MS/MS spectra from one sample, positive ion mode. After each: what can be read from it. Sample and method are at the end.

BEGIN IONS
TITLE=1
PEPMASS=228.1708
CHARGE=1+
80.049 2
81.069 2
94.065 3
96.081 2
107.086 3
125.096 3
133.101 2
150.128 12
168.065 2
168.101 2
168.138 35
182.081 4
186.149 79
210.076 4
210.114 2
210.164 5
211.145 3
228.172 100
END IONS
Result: Best ion formula, uncertain: C11H22N3O2+. (p = 0.80). RT 2.7 min.
Peak formulas, by exact mass: 150.128 C10H16N+ (loss of CH6N2O2) | 168.138 C10H18NO+ (loss of CH4N2O) | 186.149 C10H20NO2+ (loss of CH2N2) | 228.172 precursor

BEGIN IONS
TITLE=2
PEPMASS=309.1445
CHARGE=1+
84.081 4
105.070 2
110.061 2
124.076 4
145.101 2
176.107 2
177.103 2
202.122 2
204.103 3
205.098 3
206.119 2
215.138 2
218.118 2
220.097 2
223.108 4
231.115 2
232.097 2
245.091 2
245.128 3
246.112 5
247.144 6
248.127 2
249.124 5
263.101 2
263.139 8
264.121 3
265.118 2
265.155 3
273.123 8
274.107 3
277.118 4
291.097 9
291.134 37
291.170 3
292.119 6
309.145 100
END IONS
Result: Ion formula C15H21N2O5+; adduct and structure open. (p = 0.99). RT 2.7 min.
Peak formulas, by exact mass: 84.081 C5H10N+ | 105.070 C8H9+ | 110.061 C6H8NO+ (loss of C9H13NO4) | 124.076 C7H10NO+ (loss of C8H11NO4) | 145.101 C11H13+ (loss of C4H8N2O5) | 176.107 C11H14NO+ (loss of C4H7NO4) | 177.103 C10H13N2O+ (loss of C5H8O4) | 202.122 C13H16NO+ (loss of C2H5NO4) | 204.103 C12H14NO2+ (loss of C3H7NO3) | 206.119 C12H16NO2+ (loss of C3H5NO3) | 218.118 C13H16NO2+ (loss of C2H5NO3) | 220.097 C12H14NO3+ (loss of C3H7NO2) | 223.108 C11H15N2O3+ (loss of C4H6O2) | 232.097 C13H14NO3+ (loss of C2H7NO2) | 245.128 C14H17N2O2+ (loss of CH2O2 + H2O) | 246.112 C14H16NO3+ (loss of CH5NO2) | 247.144 C14H19N2O2+ (loss of CH2O3) | 249.124 C13H17N2O3+ (loss of C2H4O2) | 263.139 C14H19N2O3+ (loss of CH2O2) | 265.118 C13H17N2O4+ (loss of C2H4O) | 265.155 C14H21N2O3+ (loss of CO2) | 273.123 C15H17N2O3+ (loss of 2 H2O) | 274.107 C15H16NO4+ (loss of H2O + NH3) | 277.118 C14H17N2O4+ (loss of CH4O) | 291.134 C15H19N2O4+ (loss of H2O) | 292.119 C15H18NO5+ (loss of NH3) | 309.145 precursor

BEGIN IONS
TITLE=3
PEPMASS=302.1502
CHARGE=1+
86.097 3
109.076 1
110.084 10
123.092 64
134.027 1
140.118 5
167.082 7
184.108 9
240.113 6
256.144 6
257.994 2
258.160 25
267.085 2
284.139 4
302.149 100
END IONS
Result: Likely formula C16H19N3O3 ([M+H]+, ion C16H20N3O3+). Class: Carboxylic acids and derivatives. (p = 0.78). RT 2.7 min.
Peak formulas, by exact mass: 86.097 C5H12N+ | 123.092 C7H11N2+ (loss of C9H9NO3) | 140.118 C7H14N3+ (loss of C9H6O3) | 167.082 C8H11N2O2+ (loss of C8H9NO) | 184.108 C8H14N3O2+ (loss of C8H6O) | 240.113 C14H14N3O+ (loss of C2H6O2) | 256.144 C15H18N3O+ (loss of CH2O2) | 258.160 C15H20N3O+ (loss of CO2) | 284.139 C16H18N3O2+ (loss of H2O) | 302.149 precursor

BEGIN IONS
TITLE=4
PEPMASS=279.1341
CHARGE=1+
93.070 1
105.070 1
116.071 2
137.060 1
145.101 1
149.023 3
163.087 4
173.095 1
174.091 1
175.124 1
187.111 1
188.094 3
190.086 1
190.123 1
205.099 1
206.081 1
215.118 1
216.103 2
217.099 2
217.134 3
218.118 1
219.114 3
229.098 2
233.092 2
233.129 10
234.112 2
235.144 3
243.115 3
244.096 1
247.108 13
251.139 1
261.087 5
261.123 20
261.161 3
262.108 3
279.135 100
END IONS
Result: Ion formula C14H19N2O4+; adduct and structure open. (p = 0.95). RT 2.6 min.
Peak formulas, by exact mass: 93.070 C7H9+ (loss of C7H10N2O4) | 105.070 C8H9+ (loss of C6H10N2O4) | 116.071 C5H10NO2+ (loss of C9H9NO2) | 137.060 C8H9O2+ (loss of C6H10N2O2) | 145.101 C11H13+ (loss of C3H6N2O4) | 149.023 C8H5O3+ (loss of C6H14N2O) | 163.087 C9H11N2O+ (loss of C5H8O3) | 174.091 C11H12NO+ (loss of C3H7NO3) | 175.124 C11H15N2+ (loss of C3H4O4) | 187.111 C13H15O+ (loss of CH4N2O3) | 188.094 C11H12N2O+• | 190.086 C11H12NO2+ (loss of C3H7NO2) | 190.123 C12H16NO+ (loss of C2H3NO3) | 206.081 C11H12NO3+ (loss of C3H7NO) | 215.118 C13H15N2O+ (loss of CH2O2 + H2O) | 216.103 C13H14NO2+ (loss of CH5NO2) | 217.134 C13H17N2O+ (loss of CH2O3) | 218.118 C13H16NO2+ (loss of CH3NO2) | 229.098 C13H13N2O2+ (loss of CH6O2) | 233.092 C12H13N2O3+ (loss of C2H6O) | 233.129 C13H17N2O2+ (loss of CH2O2) | 234.112 C13H16NO3+ (loss of CH3NO) | 235.144 C13H19N2O2+ (loss of CO2) | 244.096 C14H14NO3+ (loss of H2O + NH3) | 247.108 C13H15N2O3+ (loss of CH4O) | 251.139 C13H19N2O3+ (loss of CO) | 261.123 C14H17N2O3+ (loss of H2O) | 262.108 C14H16NO4+ (loss of NH3) | 279.135 precursor

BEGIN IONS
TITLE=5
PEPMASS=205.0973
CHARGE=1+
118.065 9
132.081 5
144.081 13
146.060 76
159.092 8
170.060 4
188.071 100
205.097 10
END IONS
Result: [M+H]+, C11H12N2O2, NC(Cc1c[nH]c2ccccc12)C(=O)O, Tryptophan [level 2] The spectrum does not separate it from O=C(O)CNCc1c[nH]c2ccccc12. Compound class: Organoheterocyclic compounds > Indoles and derivatives. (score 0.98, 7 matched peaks). RT 2.7 min.
Peak formulas, by exact mass: 118.065 C8H8N+ (loss of C3H5NO2) | 132.081 C9H10N+ (loss of C2H3NO2) | 144.081 C10H10N+ (loss of CH3NO2) | 146.060 C9H8NO+ (loss of C2H5NO) | 159.092 C10H11N2+ (loss of CH2O2) | 170.060 C11H8NO+ (loss of H2O + NH3) | 188.071 C11H10NO2+ (loss of NH3) | 205.097 precursor

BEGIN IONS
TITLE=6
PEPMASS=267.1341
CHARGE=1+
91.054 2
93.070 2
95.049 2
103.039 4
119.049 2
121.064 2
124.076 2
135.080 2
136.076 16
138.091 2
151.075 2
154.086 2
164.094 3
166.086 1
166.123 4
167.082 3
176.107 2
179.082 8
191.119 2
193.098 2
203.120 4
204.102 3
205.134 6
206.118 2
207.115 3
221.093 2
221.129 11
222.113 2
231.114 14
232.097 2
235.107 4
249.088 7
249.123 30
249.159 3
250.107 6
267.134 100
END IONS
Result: Likely formula C13H18N2O4 ([M+H]+, ion C13H19N2O4+). (p = 0.74). RT 2.6 min.
Peak formulas, by exact mass: 91.054 C7H7+ (loss of C6H12N2O4) | 93.070 C7H9+ (loss of C6H10N2O4) | 95.049 C6H7O+ (loss of C7H12N2O3) | 103.039 C4H7O3+ (loss of C9H12N2O) | 119.049 C8H7O+ (loss of C5H12N2O3) | 121.064 C8H9O+ (loss of C5H10N2O3) | 124.076 C7H10NO+ (loss of C6H9NO3) | 135.080 C9H11O+ (loss of C4H8N2O3) | 136.076 C8H10NO+ (loss of C5H9NO3) | 138.091 C8H12NO+ (loss of C5H7NO3) | 151.075 C9H11O2+ (loss of C4H8N2O2) | 154.086 C8H12NO2+ (loss of C5H7NO2) | 164.094 C9H12N2O+• | 166.086 C9H12NO2+ (loss of C4H7NO2) | 166.123 C10H16NO+ (loss of C3H3NO3) | 167.082 C8H11N2O2+ (loss of C5H8O2) | 176.107 C11H14NO+ (loss of C2H5NO3) | 179.082 C9H11N2O2+ (loss of C4H8O2) | 191.119 C11H15N2O+ (loss of C2H4O3) | 193.098 C10H13N2O2+ (loss of C3H6O2) | 204.102 C12H14NO2+ (loss of CH5NO2) | 205.134 C12H17N2O+ (loss of CH2O3) | 206.118 C12H16NO2+ (loss of CH3NO2) | 221.093 C11H13N2O3+ (loss of C2H6O) | 221.129 C12H17N2O2+ (loss of CH2O2) | 222.113 C12H16NO3+ (loss of CH3NO) | 231.114 C13H15N2O2+ (loss of 2 H2O) | 232.097 C13H14NO3+ (loss of H2O + NH3) | 235.107 C12H15N2O3+ (loss of CH4O) | 249.123 C13H17N2O3+ (loss of H2O) | 250.107 C13H16NO4+ (loss of NH3) | 267.134 precursor

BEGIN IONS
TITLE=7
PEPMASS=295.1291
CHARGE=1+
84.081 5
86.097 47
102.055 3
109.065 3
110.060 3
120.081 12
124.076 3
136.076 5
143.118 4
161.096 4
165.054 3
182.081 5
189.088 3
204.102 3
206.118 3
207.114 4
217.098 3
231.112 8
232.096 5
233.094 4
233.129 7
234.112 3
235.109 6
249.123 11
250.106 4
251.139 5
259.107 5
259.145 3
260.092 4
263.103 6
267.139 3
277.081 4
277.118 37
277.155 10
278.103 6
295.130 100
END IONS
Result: Likely formula C14H18N2O5 ([M+H]+, ion C14H19N2O5+). (p = 0.79). RT 2.7 min.
Peak formulas, by exact mass: 84.081 C5H10N+ | 86.097 C5H12N+ | 102.055 C4H8NO2+ (loss of C10H11NO3) | 109.065 C7H9O+ (loss of C7H10N2O4) | 110.060 C6H8NO+ (loss of C8H11NO4) | 120.081 C8H10N+ (loss of C6H9NO5) | 124.076 C7H10NO+ (loss of C7H9NO4) | 136.076 C8H10NO+ (loss of C6H9NO4) | 143.118 C7H15N2O+ (loss of C7H4O4) | 161.096 C11H13O+ (loss of C3H6N2O4) | 165.054 C9H9O3+ (loss of C5H10N2O2) | 182.081 C9H12NO3+ (loss of C5H7NO2) | 204.102 C12H14NO2+ (loss of C2H5NO3) | 206.118 C12H16NO2+ (loss of C2H3NO3) | 217.098 C12H13N2O2+ (loss of C2H6O3) | 231.112 C13H15N2O2+ (loss of CH2O2 + H2O) | 232.096 C13H14NO3+ (loss of CH5NO2) | 233.129 C13H17N2O2+ (loss of CH2O3) | 234.112 C13H16NO3+ (loss of CH3NO2) | 249.123 C13H17N2O3+ (loss of CH2O2) | 251.139 C13H19N2O3+ (loss of CO2) | 259.107 C14H15N2O3+ (loss of 2 H2O) | 260.092 C14H14NO4+ (loss of H2O + NH3) | 263.103 C13H15N2O4+ (loss of CH4O) | 277.118 C14H17N2O4+ (loss of H2O) | 295.130 precursor

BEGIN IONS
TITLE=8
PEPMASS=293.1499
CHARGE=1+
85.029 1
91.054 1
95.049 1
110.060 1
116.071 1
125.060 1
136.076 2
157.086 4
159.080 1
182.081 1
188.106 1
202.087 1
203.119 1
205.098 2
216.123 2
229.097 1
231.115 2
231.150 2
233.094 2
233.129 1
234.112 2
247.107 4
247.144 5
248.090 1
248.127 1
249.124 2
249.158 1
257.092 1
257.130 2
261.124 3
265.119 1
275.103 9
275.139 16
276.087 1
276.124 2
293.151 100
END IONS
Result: Ion formula C15H21N2O4+; adduct and structure open. (p = 1.00). RT 2.7 min.
Peak formulas, by exact mass: 85.029 C4H5O2+ | 91.054 C7H7+ | 95.049 C6H7O+ (loss of C9H14N2O3) | 110.060 C6H8NO+ (loss of C9H13NO3) | 116.071 C5H10NO2+ (loss of C10H11NO2) | 125.060 C7H9O2+ (loss of C8H12N2O2) | 136.076 C8H10NO+ (loss of C7H11NO3) | 157.086 C8H13O3+ (loss of C7H8N2O) | 159.080 C11H11O+ (loss of C4H10N2O3) | 182.081 C9H12NO3+ (loss of C6H9NO) | 188.106 C12H14NO+ (loss of C3H7NO3) | 202.087 C12H12NO2+ (loss of C3H9NO2) | 205.098 C11H13N2O2+ (loss of C4H8O2) | 216.123 C10H18NO4+ (loss of C5H3N) | 229.097 C13H13N2O2+ (loss of C2H8O2) | 231.150 C14H19N2O+ (loss of CH2O3) | 233.129 C13H17N2O2+ (loss of C2H4O2) | 234.112 C13H16NO3+ (loss of C2H5NO) | 247.107 C13H15N2O3+ (loss of C2H6O) | 247.144 C14H19N2O2+ (loss of CH2O2) | 249.124 C13H17N2O3+ (loss of C2H4O) | 261.124 C14H17N2O3+ (loss of CH4O) | 265.119 C13H17N2O4+ (loss of C2H4) | 275.139 C15H19N2O3+ (loss of H2O) | 293.151 precursor

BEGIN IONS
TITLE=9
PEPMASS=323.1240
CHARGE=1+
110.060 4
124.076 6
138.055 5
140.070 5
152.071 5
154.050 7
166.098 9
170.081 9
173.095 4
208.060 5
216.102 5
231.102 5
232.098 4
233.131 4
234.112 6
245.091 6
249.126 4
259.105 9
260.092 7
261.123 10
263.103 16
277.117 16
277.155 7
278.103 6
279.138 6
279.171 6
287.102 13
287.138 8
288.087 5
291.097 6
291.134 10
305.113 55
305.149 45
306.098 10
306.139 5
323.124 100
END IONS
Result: Ion formula C15H19N2O6+; adduct and structure open. (p = 0.99). RT 2.6 min.
Peak formulas, by exact mass: 110.060 C6H8NO+ | 124.076 C7H10NO+ (loss of C8H9NO5) | 138.055 C7H8NO2+ (loss of C8H11NO4) | 140.070 C7H10NO2+ (loss of C8H9NO4) | 152.071 C8H10NO2+ (loss of C7H9NO4) | 154.050 C7H8NO3+ (loss of C8H11NO3) | 170.081 C8H12NO3+ (loss of C7H7NO3) | 208.060 C10H10NO4+ (loss of C5H9NO2) | 216.102 C13H14NO2+ (loss of C2H5NO4) | 231.102 C14H15O3+ (loss of CH4N2O3) | 234.112 C13H16NO3+ (loss of C2H3NO3) | 245.091 C13H13N2O3+ (loss of C2H6O3) | 259.105 C11H17NO6+• | 260.092 C14H14NO4+ (loss of CH5NO2) | 261.123 C14H17N2O3+ (loss of CH2O3) | 263.103 C13H15N2O4+ (loss of C2H4O2) | 278.103 C14H16NO5+ (loss of CH3NO) | 288.087 C15H14NO5+ (loss of H2O + NH3) | 291.097 C14H15N2O5+ (loss of CH4O) | 305.113 C15H17N2O5+ (loss of H2O) | 306.098 C15H16NO6+ (loss of NH3) | 323.124 precursor

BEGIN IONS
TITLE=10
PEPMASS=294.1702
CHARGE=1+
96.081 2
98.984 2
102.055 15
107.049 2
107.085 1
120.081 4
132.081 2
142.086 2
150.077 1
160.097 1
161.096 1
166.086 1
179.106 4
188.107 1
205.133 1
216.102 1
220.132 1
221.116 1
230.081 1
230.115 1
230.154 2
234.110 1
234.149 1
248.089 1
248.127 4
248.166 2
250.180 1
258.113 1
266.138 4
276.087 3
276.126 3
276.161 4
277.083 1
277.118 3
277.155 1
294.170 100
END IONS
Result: Ion formula C16H24NO4+; adduct and structure open. (p = 0.99). RT 2.7 min.
Peak formulas, by exact mass: 96.081 C6H10N+ (loss of C10H14O4) | 102.055 C4H8NO2+ (loss of C12H16O2) | 107.049 C7H7O+ (loss of C9H17NO3) | 107.085 C8H11+ (loss of C8H13NO4) | 120.081 C8H10N+ (loss of C8H14O4) | 132.081 C9H10N+ (loss of C7H14O4) | 142.086 C7H12NO2+ (loss of C9H12O2) | 160.097 C7H14NO3+ (loss of C9H10O) | 161.096 C11H13O+ (loss of C5H11NO3) | 166.086 C9H12NO2+ (loss of C7H12O2) | 179.106 C11H15O2+ (loss of C5H9NO2) | 188.107 C12H14NO+ (loss of C4H10O3) | 216.102 C13H14NO2+ (loss of C3H10O2) | 220.132 C13H18NO2+ (loss of C3H6O2) | 221.116 C13H17O3+ (loss of C3H7NO) | 230.154 C15H20NO+ (loss of CH2O2 + H2O) | 234.149 C14H20NO2+ (loss of C2H4O2) | 250.180 C15H24NO2+ (loss of CO2) | 266.138 C14H20NO4+ (loss of C2H4) | 294.170 precursor

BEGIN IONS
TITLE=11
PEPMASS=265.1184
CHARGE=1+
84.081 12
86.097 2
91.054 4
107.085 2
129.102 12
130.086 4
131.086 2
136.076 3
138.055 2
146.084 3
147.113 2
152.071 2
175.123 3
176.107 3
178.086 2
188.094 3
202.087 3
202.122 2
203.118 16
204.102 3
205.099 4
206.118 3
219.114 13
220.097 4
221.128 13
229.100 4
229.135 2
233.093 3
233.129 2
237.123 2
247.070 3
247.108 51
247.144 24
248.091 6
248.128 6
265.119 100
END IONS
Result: Ion formula C13H17N2O4+; adduct and structure open. (p = 0.99). RT 2.7 min.
Peak formulas, by exact mass: 84.081 C5H10N+ (loss of C8H7NO4) | 91.054 C7H7+ (loss of C6H10N2O4) | 107.085 C8H11+ (loss of C5H6N2O4) | 129.102 C6H13N2O+ (loss of C7H4O3) | 130.086 C6H12NO2+ (loss of C7H5NO2) | 131.086 C10H11+ (loss of C3H6N2O4) | 136.076 C8H10NO+ (loss of C5H7NO3) | 138.055 C7H8NO2+ (loss of C6H9NO2) | 152.071 C8H10NO2+ (loss of C5H7NO2) | 175.123 C11H15N2+ (loss of C2H2O4) | 176.107 C11H14NO+ (loss of C2H3NO3) | 202.087 C12H12NO2+ (loss of CH5NO2) | 203.118 C12H15N2O+ (loss of CH2O3) | 204.102 C12H14NO2+ (loss of CH3NO2) | 206.118 C12H16NO2+ (loss of CHNO2) | 220.097 C12H14NO3+ (loss of CH3NO) | 221.128 C12H17N2O2+ (loss of CO2) | 233.093 C12H13N2O3+ (loss of CH4O) | 237.123 C12H17N2O3+ (loss of CO) | 247.108 C13H15N2O3+ (loss of H2O) | 265.119 precursor

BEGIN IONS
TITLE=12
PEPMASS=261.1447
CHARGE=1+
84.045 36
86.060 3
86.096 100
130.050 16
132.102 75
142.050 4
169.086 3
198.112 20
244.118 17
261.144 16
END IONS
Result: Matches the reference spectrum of gamma-Glutamylleucine. Formula C11H20N2O5, ion [M+H]+, structure CC(C)CC(NC(=O)CCC(N)C(=O)O)C(=O)O. Regioisomers cannot be ruled out by MS2. Belongs to Carboxylic acids and derivatives. RT 2.7 min.
Peak formulas, by exact mass: 84.045 C4H6NO+ (loss of C7H15NO4) | 86.060 C4H8NO+ (loss of C7H13NO4) | 86.096 C5H12N+ (loss of C6H9NO5) | 130.050 C5H8NO3+ (loss of C6H13NO2) | 132.102 C6H14NO2+ (loss of C5H7NO3) | 142.050 C6H8NO3+ (loss of C5H13NO2) | 169.086 C9H13O3+ (loss of C2H8N2O2) | 198.112 C10H16NO3+ (loss of CH5NO2) | 244.118 C11H18NO5+ (loss of NH3) | 261.144 precursor

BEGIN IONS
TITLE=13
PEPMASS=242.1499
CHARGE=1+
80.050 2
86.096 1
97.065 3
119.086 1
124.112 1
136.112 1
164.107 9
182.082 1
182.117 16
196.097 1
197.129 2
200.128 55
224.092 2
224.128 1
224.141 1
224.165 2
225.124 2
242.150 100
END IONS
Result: Likely formula C11H19N3O3 ([M+H]+, ion C11H20N3O3+). (p = 0.94). RT 2.6 min.
Peak formulas, by exact mass: 97.065 C6H9O+ (loss of C5H11N3O2) | 164.107 C10H14NO+ (loss of CH6N2O2) | 182.117 C10H16NO2+ (loss of CH4N2O) | 200.128 C10H18NO3+ (loss of CH2N2) | 225.124 C11H17N2O3+ (loss of NH3) | 242.150 precursor
Ranked candidates for C11H19N3O3 [M+H]+: CC1(O)CC2CNC(=N)NC2(C)C(=O)CC1O (11%) | CC12CC3CNC(=N)NC3(C)C(O)(CC1O)O2 (9%) | none of these (80%)

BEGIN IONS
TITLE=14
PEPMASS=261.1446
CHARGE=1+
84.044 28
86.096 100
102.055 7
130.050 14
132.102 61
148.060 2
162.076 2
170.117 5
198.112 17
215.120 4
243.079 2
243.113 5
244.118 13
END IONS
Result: Level 2: gamma-Glutamylleucine | C11H20N2O5 | [M+H]+ | CC(C)CC(NC(=O)CCC(N)C(=O)O)C(=O)O Regioisomers cannot be ruled out by MS2. (Organic acids and derivatives / Carboxylic acids and derivatives). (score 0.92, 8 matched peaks). RT 2.6 min.
Peak formulas, by exact mass: 84.044 C4H6NO+ (loss of C7H15NO4) | 86.096 C5H12N+ (loss of C6H9NO5) | 102.055 C4H8NO2+ (loss of C7H13NO3) | 130.050 C5H8NO3+ (loss of C6H13NO2) | 132.102 C6H14NO2+ (loss of C5H7NO3) | 170.117 C9H16NO2+ (loss of C2H5NO3) | 198.112 C10H16NO3+ (loss of CH5NO2) | 244.118 C11H18NO5+ (loss of NH3)

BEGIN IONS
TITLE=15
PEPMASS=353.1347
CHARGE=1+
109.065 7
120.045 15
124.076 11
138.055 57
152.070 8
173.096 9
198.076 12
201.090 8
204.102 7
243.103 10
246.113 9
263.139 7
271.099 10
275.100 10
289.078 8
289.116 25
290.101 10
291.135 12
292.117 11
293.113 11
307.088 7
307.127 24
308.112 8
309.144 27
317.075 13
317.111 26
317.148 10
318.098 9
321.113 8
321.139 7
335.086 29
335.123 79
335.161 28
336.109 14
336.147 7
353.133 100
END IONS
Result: Ion formula C16H21N2O7+; adduct and structure open. (p = 0.99). RT 2.7 min.
Peak formulas, by exact mass: 109.065 C7H9O+ | 120.045 C7H6NO+ | 124.076 C7H10NO+ | 138.055 C7H8NO2+ | 152.070 C8H10NO2+ | 173.096 C12H13O+ (loss of C4H8N2O6) | 198.076 C9H12NO4+ (loss of C7H9NO3) | 204.102 C12H14NO2+ (loss of C4H7NO5) | 246.113 C14H16NO3+ (loss of C2H5NO4) | 263.139 C14H19N2O3+ (loss of C2H2O4) | 275.100 C11H17NO7+• | 289.116 C12H19NO7+• | 292.117 C15H18NO5+ (loss of CH3NO2) | 293.113 C14H17N2O5+ (loss of C2H4O2) | 309.144 C15H21N2O5+ (loss of CO2) | 318.098 C16H16NO6+ (loss of H2O + NH3) | 335.123 C16H19N2O6+ (loss of H2O) | 353.133 precursor

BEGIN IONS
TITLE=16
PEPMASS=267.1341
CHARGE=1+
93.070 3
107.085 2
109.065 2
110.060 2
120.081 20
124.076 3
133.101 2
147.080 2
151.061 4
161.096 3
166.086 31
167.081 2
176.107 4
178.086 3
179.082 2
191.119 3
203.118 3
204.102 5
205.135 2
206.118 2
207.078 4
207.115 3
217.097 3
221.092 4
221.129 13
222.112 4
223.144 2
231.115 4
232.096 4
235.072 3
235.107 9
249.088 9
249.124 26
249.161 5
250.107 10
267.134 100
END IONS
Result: Likely formula C13H18N2O4 ([M+H]+, ion C13H19N2O4+). (p = 0.89). RT 2.7 min.
Peak formulas, by exact mass: 93.070 C7H9+ (loss of C6H10N2O4) | 107.085 C8H11+ (loss of C5H8N2O4) | 109.065 C7H9O+ (loss of C6H10N2O3) | 110.060 C6H8NO+ (loss of C7H11NO3) | 120.081 C8H10N+ (loss of C5H9NO4) | 124.076 C7H10NO+ (loss of C6H9NO3) | 133.101 C10H13+ (loss of C3H6N2O4) | 147.080 C10H11O+ (loss of C3H8N2O3) | 161.096 C11H13O+ (loss of C2H6N2O3) | 166.086 C9H12NO2+ (loss of C4H7NO2) | 167.081 C8H11N2O2+ (loss of C5H8O2) | 176.107 C11H14NO+ (loss of C2H5NO3) | 178.086 C10H12NO2+ (loss of C3H7NO2) | 179.082 C9H11N2O2+ (loss of C4H8O2) | 203.118 C12H15N2O+ (loss of CH2O2 + H2O) | 204.102 C12H14NO2+ (loss of CH5NO2) | 206.118 C12H16NO2+ (loss of CH3NO2) | 217.097 C12H13N2O2+ (loss of CH6O2) | 221.092 C11H13N2O3+ (loss of C2H6O) | 221.129 C12H17N2O2+ (loss of CH2O2) | 222.112 C12H16NO3+ (loss of CH3NO) | 223.144 C12H19N2O2+ (loss of CO2) | 232.096 C13H14NO3+ (loss of H2O + NH3) | 235.107 C12H15N2O3+ (loss of CH4O) | 249.124 C13H17N2O3+ (loss of H2O) | 250.107 C13H16NO4+ (loss of NH3) | 267.134 precursor

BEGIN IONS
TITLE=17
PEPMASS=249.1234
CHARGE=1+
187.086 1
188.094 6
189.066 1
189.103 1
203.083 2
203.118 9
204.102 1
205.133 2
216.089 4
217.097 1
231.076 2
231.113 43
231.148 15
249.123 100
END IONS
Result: Ion formula C13H17N2O3+; adduct and structure open. (p = 0.92). RT 2.6 min.
Peak formulas, by exact mass: 188.094 C11H12N2O+• | 203.118 C12H15N2O+ (loss of CH2O2) | 205.133 C12H17N2O+ (loss of CO2) | 231.113 C13H15N2O2+ (loss of H2O) | 249.123 precursor

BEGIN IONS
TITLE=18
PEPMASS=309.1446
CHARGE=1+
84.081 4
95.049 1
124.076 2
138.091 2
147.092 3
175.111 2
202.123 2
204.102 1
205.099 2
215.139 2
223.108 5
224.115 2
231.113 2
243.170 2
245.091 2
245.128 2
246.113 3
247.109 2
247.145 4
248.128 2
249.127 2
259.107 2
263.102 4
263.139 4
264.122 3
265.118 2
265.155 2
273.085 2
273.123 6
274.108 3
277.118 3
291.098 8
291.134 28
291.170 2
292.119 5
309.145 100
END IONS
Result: Ion formula C15H21N2O5+; adduct and structure open. (p = 0.99). RT 2.6 min.
Peak formulas, by exact mass: 84.081 C5H10N+ | 95.049 C6H7O+ | 124.076 C7H10NO+ (loss of C8H11NO4) | 138.091 C8H12NO+ (loss of C7H9NO4) | 147.092 C9H11N2+ (loss of C6H10O5) | 175.111 C12H15O+ (loss of C3H6N2O4) | 202.123 C13H16NO+ (loss of C2H5NO4) | 204.102 C12H14NO2+ (loss of C3H7NO3) | 223.108 C11H15N2O3+ (loss of C4H6O2) | 231.113 C13H15N2O2+ (loss of C2H6O3) | 245.128 C14H17N2O2+ (loss of CH2O2 + H2O) | 246.113 C14H16NO3+ (loss of CH5NO2) | 247.145 C14H19N2O2+ (loss of CH2O3) | 248.128 C14H18NO3+ (loss of CH3NO2) | 263.139 C14H19N2O3+ (loss of CH2O2) | 264.122 C14H18NO4+ (loss of CH3NO) | 265.118 C13H17N2O4+ (loss of C2H4O) | 265.155 C14H21N2O3+ (loss of CO2) | 273.123 C15H17N2O3+ (loss of 2 H2O) | 274.108 C15H16NO4+ (loss of H2O + NH3) | 277.118 C14H17N2O4+ (loss of CH4O) | 291.134 C15H19N2O4+ (loss of H2O) | 292.119 C15H18NO5+ (loss of NH3) | 309.145 precursor

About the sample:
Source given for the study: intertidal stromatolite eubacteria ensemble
MS platform: Q Exactive
Study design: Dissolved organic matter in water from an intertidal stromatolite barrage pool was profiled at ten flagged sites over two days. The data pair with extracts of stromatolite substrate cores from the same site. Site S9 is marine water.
This injection: material: pool water (dissolved organic matter); method: C18 reverse phase, positive ESI, Q Exactive; setting: marine water; extract: methanol (100%); site: S9
Title: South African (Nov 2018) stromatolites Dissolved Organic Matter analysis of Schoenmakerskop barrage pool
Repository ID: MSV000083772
